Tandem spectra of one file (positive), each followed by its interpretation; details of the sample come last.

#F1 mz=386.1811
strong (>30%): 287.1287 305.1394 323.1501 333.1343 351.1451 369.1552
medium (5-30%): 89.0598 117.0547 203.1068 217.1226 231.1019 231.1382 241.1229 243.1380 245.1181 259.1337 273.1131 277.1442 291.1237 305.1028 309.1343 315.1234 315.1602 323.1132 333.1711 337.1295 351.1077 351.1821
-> C18H28NO8+; most likely C18H24O8 as [M+NH4]+. No structure assigned. RT = 295 s.
Assigned peaks: m/z 89.0598 C4H9O2+ | m/z 117.0547 C5H9O3+ | m/z 203.1068 C13H15O2+ | m/z 217.1226 C14H17O2+ | m/z 231.1382 C15H19O2+ | m/z 241.1229 C16H17O2+ | m/z 243.1380 C16H19O2+ | m/z 245.1181 C15H17O3+ | m/z 259.1337 C16H19O3+ | m/z 273.1131 C16H17O4+ | m/z 277.1442 C16H21O4+ | m/z 287.1287 C17H19O4+ | m/z 291.1237 C16H19O5+ | m/z 305.1028 C16H17O6+ | m/z 305.1394 C17H21O5+ | m/z 309.1343 C16H21O6+ | m/z 315.1234 C18H19O5+ | m/z 323.1132 C16H19O7+ | m/z 323.1501 C17H23O6+ | m/z 333.1343 C18H21O6+ | m/z 337.1295 C17H21O7+ | m/z 351.1451 C18H23O7+ | m/z 369.1552 C18H25O8+

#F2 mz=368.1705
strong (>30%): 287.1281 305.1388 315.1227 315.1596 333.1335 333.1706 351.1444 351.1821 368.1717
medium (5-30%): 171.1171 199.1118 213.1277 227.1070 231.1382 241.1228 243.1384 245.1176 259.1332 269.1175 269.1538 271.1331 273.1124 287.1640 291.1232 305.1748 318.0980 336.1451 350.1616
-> C18H26NO7+; most likely C18H22O7 as [M+NH4]+. No structure assigned. RT = 318 s.
Assigned peaks: m/z 171.1171 C13H15+ | m/z 199.1118 C14H15O+ | m/z 213.1277 C15H17O+ | m/z 227.1070 C15H15O2+ | m/z 231.1382 C15H19O2+ | m/z 241.1228 C16H17O2+ | m/z 243.1384 C16H19O2+ | m/z 245.1176 C15H17O3+ | m/z 259.1332 C16H19O3+ | m/z 269.1175 C17H17O3+ | m/z 271.1331 C17H19O3+ | m/z 273.1124 C16H17O4+ | m/z 287.1281 C17H19O4+ | m/z 291.1232 C16H19O5+ | m/z 305.1388 C17H21O5+ | m/z 315.1227 C18H19O5+ | m/z 333.1335 C18H21O6+ | m/z 336.1451 C17H22NO6+ | m/z 351.1444 C18H23O7+ | m/z 368.1717 precursor

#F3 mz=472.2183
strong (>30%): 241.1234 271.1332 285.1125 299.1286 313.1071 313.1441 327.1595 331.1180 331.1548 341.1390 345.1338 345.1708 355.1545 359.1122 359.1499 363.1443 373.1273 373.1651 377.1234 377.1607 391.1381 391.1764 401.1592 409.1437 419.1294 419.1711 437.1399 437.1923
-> Composition C22H34NO10+; not identified further. RT = 316 s.
Assigned peaks: m/z 241.1234 C16H17O2+ | m/z 313.1441 C19H21O4+ | m/z 327.1595 C20H23O4+ | m/z 331.1548 C19H23O5+ | m/z 341.1390 C20H21O5+ | m/z 345.1338 C19H21O6+ | m/z 345.1708 C20H25O5+ | m/z 355.1545 C21H23O5+ | m/z 359.1122 C19H19O7+ | m/z 359.1499 C20H23O6+ | m/z 363.1443 C19H23O7+ | m/z 373.1273 C20H21O7+ | m/z 373.1651 C21H25O6+ | m/z 377.1234 C19H21O8+ | m/z 377.1607 C20H25O7+ | m/z 391.1381 C20H23O8+ | m/z 391.1764 C21H27O7+ | m/z 401.1592 C22H25O7+ | m/z 419.1711 C22H27O8+

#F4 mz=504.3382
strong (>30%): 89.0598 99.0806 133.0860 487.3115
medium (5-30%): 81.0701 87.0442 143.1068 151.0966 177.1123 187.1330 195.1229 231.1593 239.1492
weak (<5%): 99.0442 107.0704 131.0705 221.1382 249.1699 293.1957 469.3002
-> C22H50NO11+; most likely C22H46O11 as [M+NH4]+. No structure assigned. RT = 308 s.
Assigned peaks: m/z 81.0701 C6H9+ | m/z 87.0442 C4H7O2+ | m/z 89.0598 C4H9O2+ | m/z 99.0442 C5H7O2+ | m/z 99.0806 C6H11O+ | m/z 131.0705 C6H11O3+ | m/z 133.0860 C6H13O3+ | m/z 143.1068 C8H15O2+ | m/z 151.0966 C6H15O4+ | m/z 177.1123 C8H17O4+ | m/z 187.1330 C10H19O3+ | m/z 195.1229 C8H19O5+ | m/z 231.1593 C12H23O4+ | m/z 239.1492 C10H23O6+ | m/z 487.3115 C22H47O11+

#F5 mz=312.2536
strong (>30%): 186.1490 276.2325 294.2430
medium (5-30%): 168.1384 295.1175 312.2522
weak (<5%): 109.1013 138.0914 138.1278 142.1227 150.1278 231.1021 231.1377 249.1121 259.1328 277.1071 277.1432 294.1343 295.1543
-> C18H34NO3+; most likely C18H33NO3 as [M+H]+. No structure assigned. RT = 294 s.
Assigned peaks: m/z 138.1278 C9H16N+ | m/z 168.1384 C10H18NO+ | m/z 186.1490 C10H20NO2+ | m/z 276.2325 C18H30NO+ | m/z 294.2430 C18H32NO2+ | m/z 312.2522 precursor

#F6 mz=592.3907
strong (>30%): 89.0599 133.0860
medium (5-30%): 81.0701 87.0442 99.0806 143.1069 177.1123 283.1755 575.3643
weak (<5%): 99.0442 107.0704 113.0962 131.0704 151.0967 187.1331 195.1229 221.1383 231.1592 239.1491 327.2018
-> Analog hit: dodecaethylene glycol | OCCOCCOCCOCCOCCOCCOCCOCCOCCOCCOCCOCCO | [M+NH4]+ | delta +28.0313 | +C2H4. That gives C26H54O13 ([M+NH4]+). The formula is firmer than the structure. RT = 323 s.
Assigned peaks: m/z 87.0442 C4H7O2+ | m/z 89.0599 C4H9O2+ | m/z 131.0704 C6H11O3+ | m/z 133.0860 C6H13O3+ | m/z 177.1123 C8H17O4+ | m/z 221.1383 C10H21O5+ | m/z 575.3643 C26H55O13+

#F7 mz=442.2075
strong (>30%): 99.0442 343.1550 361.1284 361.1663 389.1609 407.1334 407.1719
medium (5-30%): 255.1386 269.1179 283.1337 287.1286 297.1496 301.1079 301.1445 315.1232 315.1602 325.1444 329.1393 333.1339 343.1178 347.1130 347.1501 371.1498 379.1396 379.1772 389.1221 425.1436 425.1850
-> C21H32NO9+; most likely C21H28O9 as [M+NH4]+. No structure assigned. RT = 309 s.
Assigned peaks: m/z 99.0442 C5H7O2+ | m/z 283.1337 C18H19O3+ | m/z 297.1496 C19H21O3+ | m/z 301.1445 C18H21O4+ | m/z 315.1232 C18H19O5+ | m/z 315.1602 C19H23O4+ | m/z 325.1444 C20H21O4+ | m/z 329.1393 C19H21O5+ | m/z 333.1339 C18H21O6+ | m/z 343.1178 C19H19O6+ | m/z 343.1550 C20H23O5+ | m/z 347.1130 C18H19O7+ | m/z 347.1501 C19H23O6+ | m/z 361.1284 C19H21O7+ | m/z 361.1663 C20H25O6+ | m/z 371.1498 C21H23O6+ | m/z 379.1396 C19H23O8+ | m/z 389.1609 C21H25O7+ | m/z 407.1719 C21H27O8+

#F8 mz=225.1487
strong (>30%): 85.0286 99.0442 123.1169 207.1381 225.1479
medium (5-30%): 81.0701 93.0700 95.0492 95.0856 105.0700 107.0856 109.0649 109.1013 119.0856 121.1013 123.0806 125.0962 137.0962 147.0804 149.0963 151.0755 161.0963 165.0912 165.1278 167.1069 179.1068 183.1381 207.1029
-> Composition C13H21O3+; not identified further. RT = 318 s.
Assigned peaks: m/z 81.0701 C6H9+ | m/z 85.0286 C4H5O2+ | m/z 93.0700 C7H9+ | m/z 95.0492 C6H7O+ | m/z 95.0856 C7H11+ | m/z 99.0442 C5H7O2+ | m/z 105.0700 C8H9+ | m/z 107.0856 C8H11+ | m/z 109.0649 C7H9O+ | m/z 109.1013 C8H13+ | m/z 119.0856 C9H11+ | m/z 121.1013 C9H13+ | m/z 123.0806 C8H11O+ | m/z 123.1169 C9H15+ | m/z 125.0962 C8H13O+ | m/z 137.0962 C9H13O+ | m/z 147.0804 C10H11O+ | m/z 149.0963 C10H13O+ | m/z 151.0755 C9H11O2+ | m/z 161.0963 C11H13O+ | m/z 165.0912 C10H13O2+ | m/z 165.1278 C11H17O+ | m/z 167.1069 C10H15O2+ | m/z 179.1068 C11H15O2+ | m/z 183.1381 C11H19O2+ | m/z 207.1381 C13H19O2+ | m/z 225.1479 precursor

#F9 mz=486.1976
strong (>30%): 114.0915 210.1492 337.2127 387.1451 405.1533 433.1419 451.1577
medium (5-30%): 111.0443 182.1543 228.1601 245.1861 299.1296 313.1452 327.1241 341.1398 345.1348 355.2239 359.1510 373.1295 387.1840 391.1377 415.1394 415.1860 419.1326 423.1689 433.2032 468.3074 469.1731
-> Composition C22H32NO11+; not identified further. RT = 298 s.
Assigned peaks: m/z 111.0443 C6H7O2+ | m/z 182.1543 C11H20NO+ | m/z 210.1492 C12H20NO2+ | m/z 228.1601 C12H22NO3+ | m/z 327.1241 C19H19O5+ | m/z 341.1398 C20H21O5+ | m/z 345.1348 C19H21O6+ | m/z 373.1295 C20H21O7+ | m/z 387.1451 C21H23O7+ | m/z 415.1394 C22H23O8+ | m/z 419.1326 C21H23O9+

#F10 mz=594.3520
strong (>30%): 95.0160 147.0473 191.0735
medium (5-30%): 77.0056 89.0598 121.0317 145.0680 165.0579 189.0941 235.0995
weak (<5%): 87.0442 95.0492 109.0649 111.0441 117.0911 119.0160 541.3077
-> Not annotated. RT = 294 s

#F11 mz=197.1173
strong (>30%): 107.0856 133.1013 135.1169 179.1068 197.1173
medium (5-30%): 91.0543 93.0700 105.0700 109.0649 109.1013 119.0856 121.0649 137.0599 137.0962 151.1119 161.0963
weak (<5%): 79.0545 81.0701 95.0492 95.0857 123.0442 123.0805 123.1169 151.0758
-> [M+H]+, C11H16O3, CC1(C)CC(O)CC2(C)OC(=O)C=C12, Loliolide [level 2]. RT = 300 s.
Assigned peaks: m/z 79.0545 C6H7+ | m/z 81.0701 C6H9+ | m/z 91.0543 C7H7+ | m/z 93.0700 C7H9+ | m/z 95.0492 C6H7O+ | m/z 95.0857 C7H11+ | m/z 105.0700 C8H9+ | m/z 107.0856 C8H11+ | m/z 109.0649 C7H9O+ | m/z 109.1013 C8H13+ | m/z 119.0856 C9H11+ | m/z 121.0649 C8H9O+ | m/z 123.0442 C7H7O2+ | m/z 123.0805 C8H11O+ | m/z 123.1169 C9H15+ | m/z 133.1013 C10H13+ | m/z 135.1169 C10H15+ | m/z 137.0599 C8H9O2+ | m/z 137.0962 C9H13O+ | m/z 151.0758 C9H11O2+ | m/z 151.1119 C10H15O+ | m/z 161.0963 C11H13O+ | m/z 179.1068 C11H15O2+ | m/z 197.1173 precursor

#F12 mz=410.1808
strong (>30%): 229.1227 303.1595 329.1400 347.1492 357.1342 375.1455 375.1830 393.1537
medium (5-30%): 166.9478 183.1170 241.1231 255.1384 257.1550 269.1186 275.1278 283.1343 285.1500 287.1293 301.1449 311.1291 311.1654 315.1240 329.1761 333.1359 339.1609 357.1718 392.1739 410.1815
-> C20H28NO8+; most likely C20H24O8 as [M+NH4]+. No structure assigned. RT = 314 s.
Assigned peaks: m/z 183.1170 C14H15+ | m/z 229.1227 C15H17O2+ | m/z 241.1231 C16H17O2+ | m/z 255.1384 C17H19O2+ | m/z 275.1278 C16H19O4+ | m/z 301.1449 C18H21O4+ | m/z 303.1595 C18H23O4+ | m/z 311.1291 C19H19O4+ | m/z 315.1240 C18H19O5+ | m/z 329.1400 C19H21O5+ | m/z 347.1492 C19H23O6+ | m/z 357.1342 C20H21O6+ | m/z 375.1455 C20H23O7+ | m/z 393.1537 C20H25O8+ | m/z 410.1815 precursor

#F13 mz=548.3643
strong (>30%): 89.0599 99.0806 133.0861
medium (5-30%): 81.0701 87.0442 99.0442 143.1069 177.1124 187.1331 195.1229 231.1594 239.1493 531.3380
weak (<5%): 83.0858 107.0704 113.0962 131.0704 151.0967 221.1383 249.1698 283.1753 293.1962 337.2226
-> C24H54NO12+; most likely C24H50O12 as [M+NH4]+. No structure assigned. RT = 319 s.
Assigned peaks: m/z 81.0701 C6H9+ | m/z 87.0442 C4H7O2+ | m/z 89.0599 C4H9O2+ | m/z 99.0442 C5H7O2+ | m/z 99.0806 C6H11O+ | m/z 107.0704 C4H11O3+ | m/z 131.0704 C6H11O3+ | m/z 133.0861 C6H13O3+ | m/z 143.1069 C8H15O2+ | m/z 177.1124 C8H17O4+ | m/z 187.1331 C10H19O3+ | m/z 195.1229 C8H19O5+ | m/z 231.1594 C12H23O4+ | m/z 239.1493 C10H23O6+ | m/z 531.3380 C24H51O12+

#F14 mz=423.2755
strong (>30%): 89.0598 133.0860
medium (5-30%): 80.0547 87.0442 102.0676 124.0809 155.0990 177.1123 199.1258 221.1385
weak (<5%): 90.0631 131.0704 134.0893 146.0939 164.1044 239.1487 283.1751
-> Not annotated. RT = 313 s

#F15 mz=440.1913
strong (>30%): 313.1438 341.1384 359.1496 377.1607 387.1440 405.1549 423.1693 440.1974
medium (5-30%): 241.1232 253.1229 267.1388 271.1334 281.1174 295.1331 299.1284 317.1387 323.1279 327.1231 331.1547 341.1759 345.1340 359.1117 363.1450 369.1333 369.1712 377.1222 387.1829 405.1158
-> C21H30NO9+; most likely C21H26O9 as [M+NH4]+. No structure assigned. RT = 295 s.
Assigned peaks: m/z 241.1232 C16H17O2+ | m/z 267.1388 C18H19O2+ | m/z 271.1334 C17H19O3+ | m/z 281.1174 C18H17O3+ | m/z 295.1331 C19H19O3+ | m/z 299.1284 C18H19O4+ | m/z 313.1438 C19H21O4+ | m/z 317.1387 C18H21O5+ | m/z 323.1279 C20H19O4+ | m/z 327.1231 C19H19O5+ | m/z 331.1547 C19H23O5+ | m/z 341.1384 C20H21O5+ | m/z 345.1340 C19H21O6+ | m/z 359.1117 C19H19O7+ | m/z 359.1496 C20H23O6+ | m/z 363.1450 C19H23O7+ | m/z 369.1333 C21H21O6+ | m/z 377.1222 C19H21O8+ | m/z 377.1607 C20H25O7+ | m/z 387.1440 C21H23O7+ | m/z 405.1549 C21H25O8+

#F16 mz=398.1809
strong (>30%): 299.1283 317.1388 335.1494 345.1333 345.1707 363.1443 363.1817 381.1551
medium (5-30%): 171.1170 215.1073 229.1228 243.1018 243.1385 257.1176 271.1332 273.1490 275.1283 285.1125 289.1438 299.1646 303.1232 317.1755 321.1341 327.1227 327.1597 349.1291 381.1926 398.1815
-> C19H28NO8+; most likely C19H24O8 as [M+NH4]+. No structure assigned. RT = 320 s.
Assigned peaks: m/z 171.1170 C13H15+ | m/z 215.1073 C14H15O2+ | m/z 229.1228 C15H17O2+ | m/z 243.1385 C16H19O2+ | m/z 257.1176 C16H17O3+ | m/z 271.1332 C17H19O3+ | m/z 273.1490 C17H21O3+ | m/z 275.1283 C16H19O4+ | m/z 285.1125 C17H17O4+ | m/z 289.1438 C17H21O4+ | m/z 299.1283 C18H19O4+ | m/z 303.1232 C17H19O5+ | m/z 317.1388 C18H21O5+ | m/z 321.1341 C17H21O6+ | m/z 327.1227 C19H19O5+ | m/z 335.1494 C18H23O6+ | m/z 345.1333 C19H21O6+ | m/z 349.1291 C18H21O7+ | m/z 363.1443 C19H23O7+ | m/z 381.1551 C19H25O8+ | m/z 398.1815 precursor

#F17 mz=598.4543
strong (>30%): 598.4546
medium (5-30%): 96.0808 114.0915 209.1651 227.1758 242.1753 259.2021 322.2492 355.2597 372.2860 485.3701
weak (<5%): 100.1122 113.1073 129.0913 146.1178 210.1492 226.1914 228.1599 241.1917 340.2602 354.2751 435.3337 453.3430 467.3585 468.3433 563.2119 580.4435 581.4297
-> C31H60N5O6+; most likely C31H59N5O6 as [M+H]+. No structure assigned. RT = 299 s.
Possible structures for C31H59N5O6 [M+H]+ (probability): COC(=O)CCCCCNC(=O)CCCCCNC(=O)CCCCCNC(=O)CCCCCNC(=O)CCCCCN (in silico): 0.18 | something else: 0.82
Assigned peaks: m/z 96.0808 C6H10N+ | m/z 100.1122 C6H14N+ | m/z 113.1073 C6H13N2+ | m/z 114.0915 C6H12NO+ | m/z 129.0913 C7H13O2+ | m/z 146.1178 C7H16NO2+ | m/z 209.1651 C12H21N2O+ | m/z 210.1492 C12H20NO2+ | m/z 226.1914 C12H24N3O+ | m/z 227.1758 C12H23N2O2+ | m/z 228.1599 C12H22NO3+ | m/z 241.1917 C13H25N2O2+ | m/z 242.1753 C13H24NO3+ | m/z 259.2021 C13H27N2O3+ | m/z 322.2492 C18H32N3O2+ | m/z 340.2602 C18H34N3O3+ | m/z 354.2751 C19H36N3O3+ | m/z 355.2597 C19H35N2O4+ | m/z 372.2860 C19H38N3O4+ | m/z 435.3337 C24H43N4O3+ | m/z 453.3430 C24H45N4O4+ | m/z 467.3585 C25H47N4O4+ | m/z 468.3433 C25H46N3O5+ | m/z 485.3701 C25H49N4O5+ | m/z 580.4435 C31H58N5O5+ | m/z 581.4297 C31H57N4O6+ | m/z 598.4546 precursor

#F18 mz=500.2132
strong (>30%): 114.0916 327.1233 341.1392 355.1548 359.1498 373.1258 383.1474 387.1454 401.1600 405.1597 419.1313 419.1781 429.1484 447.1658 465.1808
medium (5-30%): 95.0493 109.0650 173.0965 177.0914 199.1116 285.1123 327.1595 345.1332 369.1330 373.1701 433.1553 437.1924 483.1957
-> Composition C23H34NO11+; not identified further. RT = 301 s.
Assigned peaks: m/z 95.0493 C6H7O+ | m/z 109.0650 C7H9O+ | m/z 173.0965 C12H13O+ | m/z 177.0914 C11H13O2+ | m/z 199.1116 C14H15O+ | m/z 327.1595 C20H23O4+ | m/z 341.1392 C20H21O5+ | m/z 355.1548 C21H23O5+ | m/z 359.1498 C20H23O6+ | m/z 369.1330 C21H21O6+ | m/z 373.1701 C14H29O11+ | m/z 387.1454 C21H23O7+ | m/z 401.1600 C22H25O7+ | m/z 419.1781 C18H29NO10+• | m/z 447.1658 C23H27O9+

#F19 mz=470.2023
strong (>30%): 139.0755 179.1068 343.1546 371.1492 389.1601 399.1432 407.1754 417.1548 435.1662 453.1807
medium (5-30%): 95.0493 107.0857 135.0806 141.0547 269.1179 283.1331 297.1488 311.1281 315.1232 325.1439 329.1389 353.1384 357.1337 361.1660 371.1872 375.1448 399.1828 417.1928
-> C22H32NO10+; most likely C22H28O10 as [M+NH4]+. No structure assigned. RT = 310 s.
Assigned peaks: m/z 95.0493 C6H7O+ | m/z 107.0857 C8H11+ | m/z 135.0806 C9H11O+ | m/z 139.0755 C8H11O2+ | m/z 141.0547 C7H9O3+ | m/z 179.1068 C11H15O2+ | m/z 297.1488 C19H21O3+ | m/z 311.1281 C19H19O4+ | m/z 325.1439 C20H21O4+ | m/z 329.1389 C19H21O5+ | m/z 343.1546 C20H23O5+ | m/z 353.1384 C21H21O5+ | m/z 357.1337 C20H21O6+ | m/z 361.1660 C20H25O6+ | m/z 371.1492 C21H23O6+ | m/z 375.1448 C20H23O7+ | m/z 389.1601 C21H25O7+ | m/z 399.1432 C22H23O7+ | m/z 417.1548 C22H25O8+ | m/z 435.1662 C22H27O9+

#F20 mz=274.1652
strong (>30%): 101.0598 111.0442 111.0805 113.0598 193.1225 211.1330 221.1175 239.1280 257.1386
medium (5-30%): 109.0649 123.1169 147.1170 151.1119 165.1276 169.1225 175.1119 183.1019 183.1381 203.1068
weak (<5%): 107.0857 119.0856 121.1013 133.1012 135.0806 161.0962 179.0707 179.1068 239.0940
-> Composition C13H24NO5+; not identified further. RT = 306 s.
Assigned peaks: m/z 101.0598 C5H9O2+ | m/z 107.0857 C8H11+ | m/z 109.0649 C7H9O+ | m/z 111.0442 C6H7O2+ | m/z 111.0805 C7H11O+ | m/z 113.0598 C6H9O2+ | m/z 119.0856 C9H11+ | m/z 121.1013 C9H13+ | m/z 123.1169 C9H15+ | m/z 133.1012 C10H13+ | m/z 135.0806 C9H11O+ | m/z 147.1170 C11H15+ | m/z 151.1119 C10H15O+ | m/z 161.0962 C11H13O+ | m/z 165.1276 C11H17O+ | m/z 169.1225 C10H17O2+ | m/z 175.1119 C12H15O+ | m/z 179.0707 C10H11O3+ | m/z 179.1068 C11H15O2+ | m/z 183.1019 C10H15O3+ | m/z 183.1381 C11H19O2+ | m/z 193.1225 C12H17O2+ | m/z 203.1068 C13H15O2+ | m/z 211.1330 C12H19O3+ | m/z 221.1175 C13H17O3+ | m/z 239.1280 C13H19O4+ | m/z 257.1386 C13H21O5+

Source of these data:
Source given for the study: environmental samples
Mass spectrometer: Q Exactive
Study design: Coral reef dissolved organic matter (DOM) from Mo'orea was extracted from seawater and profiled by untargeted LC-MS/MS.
Method: Q Exactive LC-MS/MS, PPL extract
Material: seawater DOM (PPL extract)
Setting: coral reef, Mo'orea
Study: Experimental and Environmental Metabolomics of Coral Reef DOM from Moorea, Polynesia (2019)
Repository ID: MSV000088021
